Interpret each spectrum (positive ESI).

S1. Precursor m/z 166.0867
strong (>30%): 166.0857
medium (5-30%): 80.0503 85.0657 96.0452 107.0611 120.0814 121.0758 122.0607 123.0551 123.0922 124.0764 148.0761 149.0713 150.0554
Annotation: The ion is C9H12NO2+. Retention 67 s.
Assigned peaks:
- 166.0857 C9H12NO2+ (precursor)
- 150.0554 C8H8NO2+ (loss of CH4)
- 148.0761 C9H10NO+ (loss of H2O)
- 124.0764 C7H10NO+ (loss of C2H2O)
- 122.0607 C7H8NO+ (loss of C2H4O)
- 120.0814 C8H10N+ (loss of CH2O2)
- 96.0452 C5H6NO+ (loss of C4H6O)
- 85.0657 C5H9O+ (loss of C4H3NO)
- 80.0503 C5H6N+ (loss of C4H6O2)

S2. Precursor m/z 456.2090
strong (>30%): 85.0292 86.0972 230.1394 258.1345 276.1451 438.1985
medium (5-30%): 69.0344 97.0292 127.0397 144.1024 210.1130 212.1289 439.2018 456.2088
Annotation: The ion is C18H34NO12+. Retention 68 s.
Assigned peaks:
- 456.2088 C18H34NO12+ (precursor)
- 438.1985 C18H32NO11+ (loss of H2O)
- 276.1451 C12H22NO6+ (loss of C6H12O6)
- 258.1345 C12H20NO5+ (loss of C6H14O7)
- 230.1394 C11H20NO4+
- 212.1289 C11H18NO3+
- 210.1130 C11H16NO3+
- 144.1024 C7H14NO2+
- 127.0397 C6H7O3+
- 97.0292 C5H5O2+
- 86.0972 C5H12N+
- 85.0292 C4H5O2+
- 69.0344 C4H5O+

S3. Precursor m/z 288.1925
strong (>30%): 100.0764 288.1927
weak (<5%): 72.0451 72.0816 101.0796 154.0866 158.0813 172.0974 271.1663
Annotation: The ion is C13H26N3O4+. Retention 69 s.
Assigned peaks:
- 288.1927 C13H26N3O4+ (precursor)
- 154.0866 C8H12NO2+ (loss of C5H14N2O2)
- 100.0764 C5H10NO+ (loss of C8H16N2O3)
- 72.0451 C3H6NO+

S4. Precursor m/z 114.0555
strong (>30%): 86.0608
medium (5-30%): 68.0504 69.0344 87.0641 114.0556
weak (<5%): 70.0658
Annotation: The ion is C5H8NO2+. Retention 69 s.
Assigned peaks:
- 114.0556 C5H8NO2+ (precursor)
- 86.0608 C4H8NO+ (loss of CO)
- 69.0344 C4H5O+ (loss of CH3NO)
- 68.0504 C4H6N+ (loss of CH2O2)
Chance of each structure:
- Glutarimide, O=C1CCCC(=O)N1 as [M+H]+ 4%
- glutaramic acid, NC(=O)CCCC(=O)O as [M+H-H2O]+ 4%
- 5-aminolevulinic acid, NCC(=O)CCC(=O)O as [M+H-H2O]+ 3%
- not listed 89%

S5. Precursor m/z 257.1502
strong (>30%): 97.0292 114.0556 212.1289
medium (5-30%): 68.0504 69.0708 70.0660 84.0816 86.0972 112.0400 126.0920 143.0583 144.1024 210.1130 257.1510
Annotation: Best ion formula, uncertain: C12H21N2O4+. Retention 69 s.
Assigned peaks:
- 257.1510 C12H21N2O4+ (precursor)
- 212.1289 C11H18NO3+ (loss of CH3NO)
- 210.1130 C11H16NO3+ (loss of CH5NO)
- 144.1024 C7H14NO2+ (loss of C5H7NO2)
- 126.0920 C7H12NO+ (loss of C5H9NO3)
- 114.0556 C5H8NO2+ (loss of C7H13NO2)
- 112.0400 C5H6NO2+ (loss of C7H15NO2)
- 97.0292 C5H5O2+ (loss of C7H16N2O2)
- 86.0972 C5H12N+ (loss of C7H9NO4)
- 84.0816 C5H10N+ (loss of C7H11NO4)
- 70.0660 C4H8N+ (loss of C8H13NO4)
- 69.0708 C5H9+ (loss of C7H12N2O4)
- 68.0504 C4H6N+ (loss of C8H15NO4)

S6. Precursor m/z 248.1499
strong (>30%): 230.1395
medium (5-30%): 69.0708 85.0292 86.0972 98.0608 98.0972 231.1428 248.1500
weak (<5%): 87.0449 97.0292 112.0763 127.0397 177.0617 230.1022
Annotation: Ion C11H22NO5+, likely [M+H]+ of C11H21NO5; structure open. Retention 69 s.
Assigned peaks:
- 248.1500 C11H22NO5+ (precursor)
- 230.1395 C11H20NO4+ (loss of H2O)
- 112.0763 C6H10NO+ (loss of C5H12O4)
- 98.0972 C6H12N+ (loss of C5H10O5)
- 98.0608 C5H8NO+ (loss of C6H14O4)
- 86.0972 C5H12N+ (loss of C6H10O5)
- 85.0292 C4H5O2+ (loss of C7H17NO3)
- 69.0708 C5H9+ (loss of C6H13NO5)
Chance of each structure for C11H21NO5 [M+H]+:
- OCC1OC(O)(CN2CCCCC2)C(O)C1O 12%
- 2-(hydroxymethyl)-6-piperidin-1-yloxane-3,4,5-triol, OCC1OC(N2CCCCC2)C(O)C(O)C1O 5%
- not listed 83%

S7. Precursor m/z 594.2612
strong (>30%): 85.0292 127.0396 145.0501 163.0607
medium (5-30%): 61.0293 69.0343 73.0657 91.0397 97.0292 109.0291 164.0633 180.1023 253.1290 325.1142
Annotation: Ion C22H44NO17+, likely [M+NH4]+ of C22H40O17; structure open. Retention 71 s.
Assigned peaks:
- 325.1142 C12H21O10+
- 253.1290 C10H21O7+
- 180.1023 C10H14NO2+
- 163.0607 C6H11O5+
- 145.0501 C6H9O4+
- 127.0396 C6H7O3+
- 109.0291 C6H5O2+
- 97.0292 C5H5O2+
- 91.0397 C3H7O3+
- 85.0292 C4H5O2+
- 73.0657 C4H9O+
- 69.0343 C4H5O+
- 61.0293 C2H5O2+

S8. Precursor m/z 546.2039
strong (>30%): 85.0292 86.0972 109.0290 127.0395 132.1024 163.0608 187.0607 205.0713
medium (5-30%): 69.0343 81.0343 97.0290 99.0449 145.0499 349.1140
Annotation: The ion is C20H36NO16+. Retention 71 s.
Assigned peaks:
- 349.1140 C14H21O10+ (loss of C6H15NO6)
- 205.0713 C8H13O6+
- 187.0607 C8H11O5+
- 163.0608 C6H11O5+
- 145.0499 C6H9O4+
- 127.0395 C6H7O3+
- 109.0290 C6H5O2+
- 99.0449 C5H7O2+
- 97.0290 C5H5O2+
- 85.0292 C4H5O2+
- 81.0343 C5H5O+
- 69.0343 C4H5O+

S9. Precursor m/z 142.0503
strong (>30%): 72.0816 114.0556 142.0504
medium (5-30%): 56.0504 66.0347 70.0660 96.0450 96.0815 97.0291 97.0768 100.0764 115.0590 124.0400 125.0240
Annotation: The ion is C6H8NO3+. Retention 71 s.
Assigned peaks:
- 142.0504 C6H8NO3+ (precursor)
- 125.0240 C6H5O3+ (loss of NH3)
- 124.0400 C6H6NO2+ (loss of H2O)
- 114.0556 C5H8NO2+ (loss of CO)
- 97.0291 C5H5O2+ (loss of CH3NO)
- 96.0450 C5H6NO+ (loss of CH2O2)
- 70.0660 C4H8N+ (loss of C2O3)
- 66.0347 C4H4N+ (loss of C2H4O3)
- 56.0504 C3H6N+ (loss of C3H2O3)

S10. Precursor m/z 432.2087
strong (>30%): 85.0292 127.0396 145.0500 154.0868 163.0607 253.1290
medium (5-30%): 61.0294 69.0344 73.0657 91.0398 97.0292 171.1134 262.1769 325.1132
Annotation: The ion is C16H34NO12+. Retention 71 s.
Assigned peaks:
- 253.1290 C10H21O7+ (loss of C6H13NO5)
- 163.0607 C6H11O5+
- 154.0868 C8H12NO2+
- 145.0500 C6H9O4+
- 127.0396 C6H7O3+
- 97.0292 C5H5O2+
- 91.0398 C3H7O3+
- 85.0292 C4H5O2+
- 73.0657 C4H9O+
- 69.0344 C4H5O+
- 61.0294 C2H5O2+

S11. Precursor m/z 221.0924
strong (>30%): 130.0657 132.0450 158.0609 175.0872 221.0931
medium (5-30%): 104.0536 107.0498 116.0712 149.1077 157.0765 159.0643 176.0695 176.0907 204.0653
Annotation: Ion C11H13N2O3+, likely [M+H]+ of C11H12N2O3; structure open. Retention 72 s.
Assigned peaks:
- 221.0931 C11H13N2O3+ (precursor)
- 175.0872 C10H11N2O+ (loss of CH2O2)
- 158.0609 C10H8NO+ (loss of CH5NO2)
- 157.0765 C10H9N2+ (loss of CH2O2 + H2O)
- 149.1077 C9H13N2+ (loss of C2O3)
- 132.0450 C8H6NO+ (loss of C3H7NO2)
- 130.0657 C9H8N+ (loss of C2H5NO3)
- 116.0712 C5H10NO2+ (loss of C6H3NO)
- 107.0498 C7H7O+ (loss of C4H6N2O2)
Chance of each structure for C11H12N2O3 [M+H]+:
- Oxindolylalanine, NC(CC1C(=O)Nc2ccccc21)C(=O)O 58%
- O=C(O)C1CC2c3ccccc3NOC2N1 4%
- 2-(3-amino-2-oxo-3,4-dihydro-1H-quinolin-4-yl)acetic acid, NC1C(=O)Nc2ccccc2C1CC(=O)O 4%
- O=C(O)C1CC2(O)c3ccccc3NC2N1 3%
- not listed 31%

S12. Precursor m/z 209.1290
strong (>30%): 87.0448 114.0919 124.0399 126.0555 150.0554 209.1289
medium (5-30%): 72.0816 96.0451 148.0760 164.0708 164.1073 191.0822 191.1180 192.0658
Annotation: The ion is C11H17N2O2+. Retention 72 s.
Assigned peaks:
- 209.1289 C11H17N2O2+ (precursor)
- 191.1180 C11H15N2O+ (loss of H2O)
- 164.1073 C10H14NO+ (loss of CH3NO)
- 164.0708 C9H10NO2+ (loss of C2H7N)
- 150.0554 C8H8NO2+ (loss of C3H9N)
- 148.0760 C9H10NO+ (loss of C2H7NO)
- 126.0555 C6H8NO2+ (loss of C5H9N)
- 124.0399 C6H6NO2+ (loss of C5H11N)
- 114.0919 C6H12NO+ (loss of C5H5NO)
- 96.0451 C5H6NO+ (loss of C6H11NO)
- 87.0448 C4H7O2+ (loss of C7H10N2)
- 72.0816 C4H10N+ (loss of C7H7NO2)

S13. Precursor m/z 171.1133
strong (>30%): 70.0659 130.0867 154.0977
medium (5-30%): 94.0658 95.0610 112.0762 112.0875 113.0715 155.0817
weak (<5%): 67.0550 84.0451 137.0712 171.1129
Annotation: The ion is C8H15N2O2+. Retention 73 s.
Assigned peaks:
- 171.1129 C8H15N2O2+ (precursor)
- 155.0817 C7H11N2O2+ (loss of CH4)
- 137.0712 C7H9N2O+ (loss of CH6O)
- 130.0867 C6H12NO2+ (loss of C2H3N)
- 113.0715 C5H9N2O+ (loss of C3H6O)
- 112.0762 C6H10NO+ (loss of C2H5NO)
- 95.0610 C5H7N2+ (loss of C3H8O2)
- 94.0658 C6H8N+ (loss of C2H7NO2)
- 70.0659 C4H8N+ (loss of C4H7NO2)

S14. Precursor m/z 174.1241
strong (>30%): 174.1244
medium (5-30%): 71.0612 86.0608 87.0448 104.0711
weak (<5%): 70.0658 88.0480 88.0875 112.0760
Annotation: Ion C7H16N3O2+, likely [M+H]+ of C7H15N3O2; structure open. Retention 74 s.
Assigned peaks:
- 174.1244 C7H16N3O2+ (precursor)
- 112.0760 C6H10NO+ (loss of CH6N2O)
- 104.0711 C4H10NO2+ (loss of C3H6N2)
- 88.0875 C3H10N3+ (loss of C4H6O2)
- 87.0448 C4H7O2+ (loss of C3H9N3)
- 86.0608 C4H8NO+ (loss of C3H8N2O)
- 71.0612 C3H7N2+ (loss of C4H9NO2)
- 70.0658 C4H8N+ (loss of C3H8N2O2)
Chance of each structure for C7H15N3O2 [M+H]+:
- 4-[[amino(dimethylamino)methylidene]amino]butanoic acid, CN(C)C(N)=NCCCC(=O)O 14%
- not listed 86%

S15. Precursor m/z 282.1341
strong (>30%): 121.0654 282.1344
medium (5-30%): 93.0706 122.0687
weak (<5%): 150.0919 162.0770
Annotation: The ion is C14H20NO5+. Retention 74 s.
Assigned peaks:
- 282.1344 C14H20NO5+ (precursor)
- 162.0770 C6H12NO4+ (loss of C8H8O)
- 150.0919 C9H12NO+ (loss of C5H8O4)
- 121.0654 C8H9O+ (loss of C6H11NO4)
- 93.0706 C7H9+ (loss of C7H11NO5)

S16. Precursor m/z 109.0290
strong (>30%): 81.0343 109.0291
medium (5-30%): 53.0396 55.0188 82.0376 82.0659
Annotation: The ion is C6H5O2+. Retention 75 s.
Assigned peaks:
- 109.0291 C6H5O2+ (precursor)
- 81.0343 C5H5O+ (loss of CO)
- 55.0188 C3H3O+ (loss of C3H2O)
- 53.0396 C4H5+ (loss of C2O2)
Chance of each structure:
- 1,4-benzoquinone, O=C1C=CC(=O)C=C1 as [M+H]+ 27%
- 5-Hydroxymethyl-2-furancarboxaldehyde, O=Cc1ccc(CO)o1 as [M+H-H2O]+ 10%
- 1,2-Benzoquinone, O=C1C=CC=CC1=O as [M+H]+ 6%
- not listed 57%

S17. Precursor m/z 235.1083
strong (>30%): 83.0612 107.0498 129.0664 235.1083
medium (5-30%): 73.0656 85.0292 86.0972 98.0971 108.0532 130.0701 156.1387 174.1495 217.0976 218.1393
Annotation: Ion C12H15N2O3+, likely [M+H]+ of C12H14N2O3; structure open. Likely class: Carboxylic acids and derivatives. Retention 75 s.
Assigned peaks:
- 235.1083 C12H15N2O3+ (precursor)
- 217.0976 C12H13N2O2+ (loss of H2O)
- 129.0664 C5H9N2O2+ (loss of C7H6O)
- 107.0498 C7H7O+ (loss of C5H8N2O2)
- 98.0971 C6H12N+ (loss of C6H3NO3)
- 85.0292 C4H5O2+ (loss of C8H10N2O)
- 83.0612 C4H7N2+ (loss of C8H8O3)
- 73.0656 C4H9O+ (loss of C8H6N2O2)

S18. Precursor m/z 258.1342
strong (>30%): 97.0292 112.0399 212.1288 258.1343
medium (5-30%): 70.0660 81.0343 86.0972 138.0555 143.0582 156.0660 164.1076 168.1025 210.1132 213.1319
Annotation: The ion is C12H20NO5+. Likely class: Carboxylic acids and derivatives. Retention 75 s.
Assigned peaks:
- 258.1343 C12H20NO5+ (precursor)
- 212.1288 C11H18NO3+ (loss of CH2O2)
- 210.1132 C11H16NO3+ (loss of CH4O2)
- 168.1025 C9H14NO2+ (loss of C3H6O3)
- 164.1076 C10H14NO+ (loss of C2H6O4)
- 156.0660 C7H10NO3+ (loss of C5H10O2)
- 138.0555 C7H8NO2+ (loss of C5H12O3)
- 112.0399 C5H6NO2+ (loss of C7H14O3)
- 97.0292 C5H5O2+ (loss of C7H15NO3)
- 86.0972 C5H12N+ (loss of C7H8O5)
- 81.0343 C5H5O+ (loss of C7H15NO4)
- 70.0660 C4H8N+ (loss of C8H12O5)

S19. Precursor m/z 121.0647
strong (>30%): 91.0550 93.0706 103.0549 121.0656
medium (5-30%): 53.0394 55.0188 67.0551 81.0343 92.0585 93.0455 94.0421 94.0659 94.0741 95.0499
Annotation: The ion is C8H9O+. Retention 75 s.
Assigned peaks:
- 121.0656 C8H9O+ (precursor)
- 103.0549 C8H7+ (loss of H2O)
- 95.0499 C6H7O+ (loss of C2H2)
- 94.0421 C6H6O+•
- 93.0706 C7H9+ (loss of CO)
- 91.0550 C7H7+ (loss of CH2O)
- 81.0343 C5H5O+ (loss of C3H4)
- 67.0551 C5H7+ (loss of C3H2O)
- 55.0188 C3H3O+ (loss of C5H6)
- 53.0394 C4H5+ (loss of C4H4O)

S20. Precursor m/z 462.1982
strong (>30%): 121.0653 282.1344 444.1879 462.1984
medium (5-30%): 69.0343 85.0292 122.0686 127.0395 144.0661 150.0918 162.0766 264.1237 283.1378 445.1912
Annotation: The ion is C20H32NO11+. Retention 76 s.
Assigned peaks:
- 462.1984 C20H32NO11+ (precursor)
- 444.1879 C20H30NO10+ (loss of H2O)
- 282.1344 C14H20NO5+ (loss of C6H12O6)
- 264.1237 C14H18NO4+ (loss of C6H14O7)
- 162.0766 C6H12NO4+
- 150.0918 C9H12NO+
- 144.0661 C6H10NO3+
- 127.0395 C6H7O3+
- 121.0653 C8H9O+
- 85.0292 C4H5O2+
- 69.0343 C4H5O+

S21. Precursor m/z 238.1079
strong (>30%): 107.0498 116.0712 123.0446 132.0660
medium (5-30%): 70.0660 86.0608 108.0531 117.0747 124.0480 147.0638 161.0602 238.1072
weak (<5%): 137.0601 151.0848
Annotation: The ion is C12H16NO4+. Retention 77 s.
Assigned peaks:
- 238.1072 C12H16NO4+ (precursor)
- 161.0602 C10H9O2+ (loss of C2H7NO2)
- 132.0660 C5H10NO3+ (loss of C7H6O)
- 123.0446 C7H7O2+ (loss of C5H9NO2)
- 116.0712 C5H10NO2+ (loss of C7H6O2)
- 107.0498 C7H7O+ (loss of C5H9NO3)
- 86.0608 C4H8NO+ (loss of C8H8O3)
- 70.0660 C4H8N+ (loss of C8H8O4)

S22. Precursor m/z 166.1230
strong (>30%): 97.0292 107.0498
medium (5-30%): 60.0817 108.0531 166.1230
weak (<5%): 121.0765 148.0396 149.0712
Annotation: The ion is C10H16NO+. Retention 77 s.
Assigned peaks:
- 166.1230 C10H16NO+ (precursor)
- 107.0498 C7H7O+ (loss of C3H9N)
- 60.0817 C3H10N+ (loss of C7H6O)

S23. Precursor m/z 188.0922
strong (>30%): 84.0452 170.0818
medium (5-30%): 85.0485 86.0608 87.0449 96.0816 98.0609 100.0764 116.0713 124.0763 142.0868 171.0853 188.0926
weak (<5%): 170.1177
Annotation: Ion C8H14NO4+, likely [M+H]+ of C8H13NO4; structure open. Retention 79 s.
Assigned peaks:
- 188.0926 C8H14NO4+ (precursor)
- 170.0818 C8H12NO3+ (loss of H2O)
- 142.0868 C7H12NO2+ (loss of CH2O2)
- 124.0763 C7H10NO+ (loss of CH2O2 + H2O)
- 116.0713 C5H10NO2+ (loss of C3H4O2)
- 100.0764 C5H10NO+ (loss of C3H4O3)
- 98.0609 C5H8NO+ (loss of C3H6O3)
- 96.0816 C6H10N+ (loss of C2H4O4)
- 87.0449 C4H7O2+ (loss of C4H7NO2)
- 86.0608 C4H8NO+ (loss of C4H6O3)
- 84.0452 C4H6NO+ (loss of C4H8O3)

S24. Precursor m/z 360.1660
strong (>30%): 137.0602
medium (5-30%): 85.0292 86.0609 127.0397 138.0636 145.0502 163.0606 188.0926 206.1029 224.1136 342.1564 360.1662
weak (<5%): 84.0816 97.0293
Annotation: The ion is C16H26NO8+. Retention 79 s.
Assigned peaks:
- 360.1662 C16H26NO8+ (precursor)
- 342.1564 C16H24NO7+ (loss of H2O)
- 224.1136 C8H18NO6+ (loss of C8H8O2)
- 206.1029 C8H16NO5+ (loss of C8H10O3)
- 188.0926 C8H14NO4+ (loss of C8H12O4)
- 163.0606 C6H11O5+ (loss of C10H15NO3)
- 145.0502 C6H9O4+
- 137.0602 C8H9O2+
- 127.0397 C6H7O3+
- 97.0293 C5H5O2+
- 86.0609 C4H8NO+
- 85.0292 C4H5O2+
- 84.0816 C5H10N+

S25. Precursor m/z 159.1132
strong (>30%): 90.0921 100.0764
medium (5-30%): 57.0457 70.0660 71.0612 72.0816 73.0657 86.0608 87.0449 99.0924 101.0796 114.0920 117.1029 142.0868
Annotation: The ion is C7H15N2O2+. Retention 79 s.
Assigned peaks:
- 142.0868 C7H12NO2+ (loss of NH3)
- 117.1029 C5H13N2O+ (loss of C2H2O)
- 114.0920 C6H12NO+ (loss of CH3NO)
- 100.0764 C5H10NO+ (loss of C2H5NO)
- 99.0924 C5H11N2+ (loss of C2H4O2)
- 90.0921 C4H12NO+ (loss of C3H3NO)
- 87.0449 C4H7O2+ (loss of C3H8N2)
- 86.0608 C4H8NO+ (loss of C3H7NO)
- 73.0657 C4H9O+ (loss of C3H6N2O)
- 72.0816 C4H10N+ (loss of C3H5NO2)
- 71.0612 C3H7N2+ (loss of C4H8O2)
- 70.0660 C4H8N+ (loss of C3H7NO2)
- 57.0457 C2H5N2+ (loss of C5H10O2)

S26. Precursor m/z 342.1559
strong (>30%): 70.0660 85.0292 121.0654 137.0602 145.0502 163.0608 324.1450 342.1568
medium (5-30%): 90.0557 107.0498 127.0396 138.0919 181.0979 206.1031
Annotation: The ion is C16H24NO7+. Retention 79 s.
Assigned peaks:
- 342.1568 C16H24NO7+ (precursor)
- 324.1450 C16H22NO6+ (loss of H2O)
- 206.1031 C8H16NO5+ (loss of C8H8O2)
- 163.0608 C6H11O5+ (loss of C10H13NO2)
- 145.0502 C6H9O4+ (loss of C10H15NO3)
- 138.0919 C8H12NO+
- 137.0602 C8H9O2+
- 127.0396 C6H7O3+
- 121.0654 C8H9O+
- 107.0498 C7H7O+
- 90.0557 C3H8NO2+
- 85.0292 C4H5O2+
- 70.0660 C4H8N+

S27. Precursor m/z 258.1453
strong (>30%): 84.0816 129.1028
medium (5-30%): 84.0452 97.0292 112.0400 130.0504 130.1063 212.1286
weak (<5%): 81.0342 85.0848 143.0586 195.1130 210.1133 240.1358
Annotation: The ion is C11H20N3O4+. Likely class: Carboxylic acids and derivatives. Retention 81 s.
Assigned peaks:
- 130.0504 C5H8NO3+ (loss of C6H12N2O)
- 129.1028 C6H13N2O+ (loss of C5H7NO3)
- 112.0400 C5H6NO2+ (loss of C6H14N2O2)
- 97.0292 C5H5O2+ (loss of C6H15N3O2)
- 84.0816 C5H10N+ (loss of C6H10N2O4)
- 84.0452 C4H6NO+ (loss of C7H14N2O3)

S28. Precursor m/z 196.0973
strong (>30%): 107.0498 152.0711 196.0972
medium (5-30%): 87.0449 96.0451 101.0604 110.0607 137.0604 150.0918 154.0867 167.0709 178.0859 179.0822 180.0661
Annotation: The ion is C10H14NO3+. Retention 82 s.
Assigned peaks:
- 196.0972 C10H14NO3+ (precursor)
- 180.0661 C9H10NO3+ (loss of CH4)
- 167.0709 C9H11O3+ (loss of CH3N)
- 154.0867 C8H12NO2+ (loss of C2H2O)
- 152.0711 C8H10NO2+ (loss of C2H4O)
- 150.0918 C9H12NO+ (loss of CH2O2)
- 137.0604 C8H9O2+ (loss of C2H5NO)
- 110.0607 C6H8NO+ (loss of C4H6O2)
- 107.0498 C7H7O+ (loss of C3H7NO2)
- 101.0604 C5H9O2+ (loss of C5H5NO)
- 96.0451 C5H6NO+ (loss of C5H8O2)
- 87.0449 C4H7O2+ (loss of C6H7NO)

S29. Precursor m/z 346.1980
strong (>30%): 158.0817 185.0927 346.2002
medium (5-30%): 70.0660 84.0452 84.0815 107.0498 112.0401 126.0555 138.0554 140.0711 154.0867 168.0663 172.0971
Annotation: Ion C15H28N3O6+, likely [M+H]+ of C15H27N3O6; structure open. Likely class: Carboxylic acids and derivatives. Retention 82 s.
Assigned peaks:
- 346.2002 C15H28N3O6+ (precursor)
- 185.0927 C8H13N2O3+ (loss of C7H15NO3)
- 172.0971 C8H14NO3+ (loss of C7H14N2O3)
- 168.0663 C8H10NO3+ (loss of C7H18N2O3)
- 158.0817 C7H12NO3+ (loss of C8H16N2O3)
- 154.0867 C8H12NO2+ (loss of C7H16N2O4)
- 140.0711 C7H10NO2+
- 138.0554 C7H8NO2+
- 126.0555 C6H8NO2+
- 112.0401 C5H6NO2+
- 107.0498 C7H7O+
- 84.0815 C5H10N+
- 84.0452 C4H6NO+
- 70.0660 C4H8N+

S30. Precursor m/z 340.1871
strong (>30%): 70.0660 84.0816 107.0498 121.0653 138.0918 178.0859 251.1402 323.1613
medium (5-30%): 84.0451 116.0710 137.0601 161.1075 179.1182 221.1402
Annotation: The ion is C16H26N3O5+. Retention 82 s.
Assigned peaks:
- 323.1613 C16H23N2O5+ (loss of NH3)
- 251.1402 C13H19N2O3+ (loss of C3H7NO2)
- 221.1402 C10H21O5+ (loss of C6H5N3)
- 179.1182 C10H15N2O+ (loss of C6H11NO4)
- 161.1075 C10H13N2+ (loss of C6H13NO5)
- 138.0918 C8H12NO+
- 137.0601 C8H9O2+
- 121.0653 C8H9O+
- 116.0710 C5H10NO2+
- 107.0498 C7H7O+
- 84.0816 C5H10N+
- 84.0451 C4H6NO+
- 70.0660 C4H8N+

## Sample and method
Species: Cyrtopodium glutiniferum
Mass spectrometer: Q Exactive Plus
Preparation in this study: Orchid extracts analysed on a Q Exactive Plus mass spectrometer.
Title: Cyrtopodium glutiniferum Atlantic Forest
